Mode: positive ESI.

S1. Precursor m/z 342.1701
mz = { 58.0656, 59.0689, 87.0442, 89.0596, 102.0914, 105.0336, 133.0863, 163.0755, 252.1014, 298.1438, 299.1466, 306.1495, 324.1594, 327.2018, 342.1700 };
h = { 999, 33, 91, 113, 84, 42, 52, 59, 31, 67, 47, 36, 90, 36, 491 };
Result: Ion formula C20H24NO4+; adduct and structure open. Retention time: 159 s.
Assigned peaks: 58.0656 = C3H8N+; 87.0442 = C4H7O2+; 102.0914 = C5H12NO+; 105.0336 = C7H5O+; 163.0755 = C10H11O2+; 298.1438 = C18H20NO3+ (C2H4O lost); 324.1594 = C20H22NO3+ (H2O lost); 342.1700 = C20H24NO4+ (precursor)

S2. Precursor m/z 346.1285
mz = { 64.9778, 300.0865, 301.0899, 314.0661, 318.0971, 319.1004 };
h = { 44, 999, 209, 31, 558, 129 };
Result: C18H20NO6+; most likely C18H19NO6 as [M+H]+. No structure assigned. Retention time: 184 s.
Assigned peaks: 300.0865 = C16H14NO5+ (C2H6O lost); 318.0971 = C16H16NO6+ (C2H4 lost)

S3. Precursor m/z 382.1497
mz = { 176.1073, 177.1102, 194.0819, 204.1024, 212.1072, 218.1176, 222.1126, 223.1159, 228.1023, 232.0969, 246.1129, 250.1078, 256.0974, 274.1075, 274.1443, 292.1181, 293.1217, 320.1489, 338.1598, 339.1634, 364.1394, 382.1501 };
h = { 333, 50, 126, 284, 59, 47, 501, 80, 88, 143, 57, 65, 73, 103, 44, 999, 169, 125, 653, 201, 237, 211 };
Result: Ion formula C18H24NO8+; adduct and structure open. Retention time: 175 s.
Assigned peaks: 176.1073 = C11H14NO+; 194.0819 = C10H12NO3+; 204.1024 = C12H14NO2+; 212.1072 = C14H14NO+; 218.1176 = C13H16NO2+; 222.1126 = C12H16NO3+; 228.1023 = C14H14NO2+; 232.0969 = C13H14NO3+; 246.1129 = C14H16NO3+; 250.1078 = C13H16NO4+; 256.0974 = C15H14NO3+; 274.1075 = C15H16NO4+; 274.1443 = C16H20NO3+; 292.1181 = C15H18NO5+ (C3H6O3 lost); 320.1489 = C17H22NO5+ (CH2O3 lost); 338.1598 = C17H24NO6+ (CO2 lost); 364.1394 = C18H22NO7+ (H2O lost); 382.1501 = C18H24NO8+ (precursor)

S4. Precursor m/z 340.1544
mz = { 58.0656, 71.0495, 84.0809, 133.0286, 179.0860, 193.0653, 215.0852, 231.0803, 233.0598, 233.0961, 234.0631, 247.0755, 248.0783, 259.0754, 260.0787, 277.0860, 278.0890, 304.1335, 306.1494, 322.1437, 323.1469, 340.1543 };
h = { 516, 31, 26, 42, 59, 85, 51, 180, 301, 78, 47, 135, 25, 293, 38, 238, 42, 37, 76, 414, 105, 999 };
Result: C20H22NO4+; most likely C20H21NO4 as [M+H]+. No structure assigned. Retention time: 173 s.
Assigned peaks: 58.0656 = C3H8N+; 71.0495 = C4H7O+; 84.0809 = C5H10N+; 133.0286 = C8H5O2+; 179.0860 = C14H11+; 193.0653 = C14H9O+; 215.0852 = C17H11+; 231.0803 = C17H11O+; 233.0961 = C17H13O+; 247.0755 = C17H11O2+ (C3H11NO2 lost); 259.0754 = C18H11O2+ (C2H11NO2 lost); 277.0860 = C18H13O3+ (C2H9NO lost); 304.1335 = C20H18NO2+ (2 H2O lost); 322.1437 = C20H20NO3+ (H2O lost); 340.1543 = C20H22NO4+ (precursor)

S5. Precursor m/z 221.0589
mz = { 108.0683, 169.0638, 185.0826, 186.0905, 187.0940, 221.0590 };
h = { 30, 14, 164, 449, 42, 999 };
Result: C10H10ClN4+; most likely C10H9ClN4 as [M+H]+. No structure assigned. Retention time: 170 s.
Structure candidates for C10H9ClN4 [M+H]+, most likely first: 4-N-(6-chloropyridazin-3-yl)benzene-1,4-diamine, Nc1ccc(Nc2ccc(Cl)nn2)cc1: 15%; 4-N-(5-chloropyrimidin-2-yl)benzene-1,4-diamine, Nc1ccc(Nc2ncc(Cl)cn2)cc1: 4%; Nc1ccc(Nc2nccc(Cl)n2)cc1 (in silico): 3%; not listed: 78%
Assigned peaks: 185.0826 = C10H9N4+ (HCl lost); 186.0905 = C10H10N4+•; 221.0590 = C10H10ClN4+ (precursor)

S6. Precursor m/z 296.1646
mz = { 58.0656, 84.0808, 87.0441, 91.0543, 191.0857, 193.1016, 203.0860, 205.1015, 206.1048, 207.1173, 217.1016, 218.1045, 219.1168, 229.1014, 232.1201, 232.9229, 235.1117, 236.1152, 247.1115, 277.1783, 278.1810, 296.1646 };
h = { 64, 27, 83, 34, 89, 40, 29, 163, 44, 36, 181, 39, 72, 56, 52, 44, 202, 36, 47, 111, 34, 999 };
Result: C19H22NO2+; most likely C19H21NO2 as [M+H]+. No structure assigned. Retention time: 181 s.
Assigned peaks: 58.0656 = C3H8N+; 84.0808 = C5H10N+; 87.0441 = C4H7O2+; 91.0543 = C7H7+; 191.0857 = C15H11+; 193.1016 = C15H13+; 203.0860 = C16H11+ (C3H11NO2 lost); 205.1015 = C16H13+ (C3H9NO2 lost); 207.1173 = C16H15+ (C3H7NO2 lost); 217.1016 = C17H13+ (C2H9NO2 lost); 219.1168 = C17H15+ (C2H7NO2 lost); 229.1014 = C18H13+ (CH9NO2 lost); 235.1117 = C17H15O+ (C2H7NO lost); 247.1115 = C18H15O+ (CH7NO lost); 296.1646 = C19H22NO2+ (precursor)

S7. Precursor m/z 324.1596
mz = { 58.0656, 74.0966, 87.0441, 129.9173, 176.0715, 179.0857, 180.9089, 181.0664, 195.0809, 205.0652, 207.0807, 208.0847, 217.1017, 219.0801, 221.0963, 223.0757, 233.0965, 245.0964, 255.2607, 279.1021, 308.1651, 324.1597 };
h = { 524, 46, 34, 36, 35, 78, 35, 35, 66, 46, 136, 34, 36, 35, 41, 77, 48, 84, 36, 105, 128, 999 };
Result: Ion formula C20H22NO3+; adduct and structure open. Retention time: 176 s.
Assigned peaks: 58.0656 = C3H8N+; 74.0966 = C4H12N+; 87.0441 = C4H7O2+; 176.0715 = C10H10NO2+; 179.0857 = C14H11+; 195.0809 = C14H11O+; 205.0652 = C15H9O+; 207.0807 = C15H11O+; 217.1017 = C17H13+; 219.0801 = C16H11O+; 221.0963 = C16H13O+; 223.0757 = C15H11O2+; 233.0965 = C17H13O+ (C3H9NO2 lost); 245.0964 = C18H13O+ (C2H9NO2 lost); 279.1021 = C18H15O3+ (C2H7N lost); 324.1597 = C20H22NO3+ (precursor)

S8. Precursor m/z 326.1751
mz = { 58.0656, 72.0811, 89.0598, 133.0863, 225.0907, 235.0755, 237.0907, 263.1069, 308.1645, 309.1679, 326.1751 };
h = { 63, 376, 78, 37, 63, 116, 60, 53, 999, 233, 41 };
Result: Ion formula C20H24NO3+; adduct and structure open. Retention time: 171 s.
Assigned peaks: 58.0656 = C3H8N+; 72.0811 = C4H10N+; 225.0907 = C15H13O2+; 237.0907 = C16H13O2+ (C4H11NO lost); 263.1069 = C18H15O2+ (C2H9NO lost); 308.1645 = C20H22NO2+ (H2O lost); 326.1751 = C20H24NO3+ (precursor)

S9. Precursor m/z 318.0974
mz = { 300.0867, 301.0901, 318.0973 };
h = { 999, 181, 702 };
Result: C16H16NO6+; most likely C16H15NO6 as [M+H]+. No structure assigned. Retention time: 173 s.
Assigned peaks: 300.0867 = C16H14NO5+ (H2O lost); 318.0973 = C16H16NO6+ (precursor)

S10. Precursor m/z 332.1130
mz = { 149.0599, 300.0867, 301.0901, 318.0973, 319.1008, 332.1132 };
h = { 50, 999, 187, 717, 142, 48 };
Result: Ion formula C17H18NO6+; adduct and structure open. Retention time: 182 s.
Assigned peaks: 149.0599 = C9H9O2+; 300.0867 = C16H14NO5+ (CH4O lost); 318.0973 = C16H16NO6+ (CH2 lost); 332.1132 = C17H18NO6+ (precursor)

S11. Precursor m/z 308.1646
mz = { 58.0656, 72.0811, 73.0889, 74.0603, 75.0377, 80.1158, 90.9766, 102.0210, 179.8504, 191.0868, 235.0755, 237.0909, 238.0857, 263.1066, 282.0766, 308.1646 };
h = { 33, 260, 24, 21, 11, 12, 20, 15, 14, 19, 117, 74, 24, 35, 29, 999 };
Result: Ion formula C20H22NO2+; adduct and structure open. Retention time: 172 s.
Assigned peaks: 58.0656 = C3H8N+; 72.0811 = C4H10N+; 74.0603 = C3H8NO+; 235.0755 = C16H11O2+ (C4H11N lost); 237.0909 = C16H13O2+ (C4H9N lost); 238.0857 = C15H12NO2+ (C5H10 lost); 263.1066 = C18H15O2+ (C2H7N lost); 308.1646 = C20H22NO2+ (precursor)

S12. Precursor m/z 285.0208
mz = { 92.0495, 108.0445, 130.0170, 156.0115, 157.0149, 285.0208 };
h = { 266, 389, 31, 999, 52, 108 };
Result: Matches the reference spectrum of Sulfachloropyridazine. Formula C10H9ClN4O2S, ion [M+H]+, structure Nc1ccc(S(=O)(=O)Nc2ccc(Cl)nn2)cc1. Ambiguous: Sulfaclozine (Nc1ccc(S(=O)(=O)Nc2cncc(Cl)n2)cc1) fits too. Retention time: 169 s.
Assigned peaks: 92.0495 = C6H6N+; 108.0445 = C6H6NO+; 130.0170 = C4H5ClN3+; 156.0115 = C6H6NO2S+; 285.0208 = C10H10ClN4O2S+ (precursor)

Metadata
Mass spectrometer: Q Exactive
Study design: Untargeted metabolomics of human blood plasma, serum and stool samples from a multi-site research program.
Run type: standard
Study: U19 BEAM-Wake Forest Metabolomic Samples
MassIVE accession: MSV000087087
